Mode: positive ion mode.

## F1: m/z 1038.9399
strong (>30%): 1038.9385 [precursor]
medium (5-30%): 627.5344 [C41H71O4+] 655.5664 [C43H75O4+] 687.6291 [C45H83O4+] 715.6605 [C47H87O4+] 739.6592 [C49H87O4+] 1021.9157 [C67H121O6+]
weak (<5%): 271.2431 [C20H31+] 289.2544 [C20H33O+] 317.2857 [C22H37O+] 339.2909 [C21H39O3+] 451.4168 [C29H55O3+] 629.5480 [C41H73O4+] 653.5493 [C43H73O4+] 657.5823 [C43H77O4+] 659.5964 [C43H79O4+] 661.6118 [C43H81O4+] 683.5958 [C45H79O4+] 685.6130 [C45H81O4+] 689.6432 [C45H85O4+] 711.6262 [C47H83O4+] 713.6439 [C47H85O4+] 737.6477 [C49H85O4+] 741.6773 [C49H89O4+] 765.6752 [C51H89O4+] 767.6874 [C51H91O4+] 1003.8991 1035.6016
ID: Ion formula probably C67H124NO6+. It comes off at 689 s.

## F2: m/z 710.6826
strong (>30%): 369.3532 [C27H45+] 383.3692 [C28H47+]
medium (5-30%): 710.6842 [precursor]
weak (<5%): 147.1174 161.1335 301.2905 [C22H37+]
ID: Level 3: CE 21:1 | C48H84O2 | [M+NH4]+. The chain is known only by its carbons and double bonds. It comes off at 690 s.

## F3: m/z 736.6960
strong (>30%): 369.3522 [C27H45+]
medium (5-30%): 383.3680 [C28H47+] 736.6942 [precursor]
weak (<5%): 161.1328 243.2106 301.2901 719.6740
ID: Level 3: CE 23:2 | C50H86O2 | [M+NH4]+. It comes off at 690 s.

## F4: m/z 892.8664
strong (>30%): 593.5855 [C39H77O3+] 619.6019 [C41H79O3+] 621.6172 [C41H81O3+] 892.8562
medium (5-30%): 549.4876 577.5187 591.5362 605.5504 647.6351 [C43H83O3+] 875.8356
weak (<5%): 592.5395 593.5344
ID: Ion formula probably C57H114NO5+. It comes off at 693 s.

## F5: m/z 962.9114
strong (>30%): 577.5156 661.6109 [C43H81O4+] 663.6238 689.6393 962.9034 [precursor]
medium (5-30%): 549.4869 [C35H65O4+] 551.5027 [C35H67O4+] 579.5313 605.5494 [C39H73O4+] 633.5808 [C41H77O4+] 635.5960 [C41H79O4+] 691.6570 [C45H87O4+] 717.6733 [C47H89O4+] 945.8807 [C61H117O6+] 959.8149
weak (<5%): 239.2373 265.2530 563.5007 607.5614 675.6266 687.4270
ID: The ion is best explained as C61H120NO6+. It comes off at 695 s.

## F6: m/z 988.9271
strong (>30%): 577.5150 603.5304 689.6378 715.6545 988.9176 [precursor]
medium (5-30%): 575.5020 [C37H67O4+] 605.5462 631.5633 [C41H75O4+] 633.5796 [C41H77O4+] 659.5946 [C43H79O4+] 661.6107 [C43H81O4+] 687.6257 [C45H83O4+] 691.3622 717.6722 [C47H89O4+] 971.8969 [C63H119O6+] 985.7545
weak (<5%): 265.2528 [C18H33O+] 339.2893 425.3990 687.4337
ID: The ion is best explained as C63H122NO6+. It comes off at 696 s.

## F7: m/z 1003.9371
strong (>30%): 1003.9393 [precursor]
medium (5-30%): 591.5304 [C33H71N2O6+] 592.5361 [C37H70NO4+] 703.6589 704.6615 [C45H86NO4+] 716.6622 [C46H86NO4+]
weak (<5%): 59.0632 594.5580 606.5571 619.5631 620.5681 [C39H74NO4+] 648.6055 675.6278 676.6310 [C43H82NO4+] 687.6276 688.6335 701.6426 702.6455 [C45H84NO4+] 715.6574 730.6839 986.9228 993.8788 1000.7186
ID: The ion is C63H123N2O6+. This ion alone may not settle the call. It comes off at 696 s.

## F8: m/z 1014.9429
strong (>30%): 603.5309 715.6547 1014.9332 [precursor]
medium (5-30%): 605.5472 [C39H73O4+] 631.5644 [C41H75O4+] 659.5951 [C43H79O4+] 687.6267 [C45H83O4+] 689.6429 [C45H85O4+] 713.6419 [C47H85O4+] 743.6887 [C49H91O4+] 997.9130 [C65H121O6+] 1011.6743
weak (<5%): 265.2531 339.2897 377.3786 451.4154 629.5463 633.5798 661.6117 713.3628 717.4109 717.6686 741.6744 [C49H89O4+] 979.9003
ID: The ion is best explained as C65H124NO6+. It comes off at 696 s.

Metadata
Organism: Homo sapiens
Sample metadata: strain: HepG2; method: positive mode QTOF; material: cultured liver cells
Dataset: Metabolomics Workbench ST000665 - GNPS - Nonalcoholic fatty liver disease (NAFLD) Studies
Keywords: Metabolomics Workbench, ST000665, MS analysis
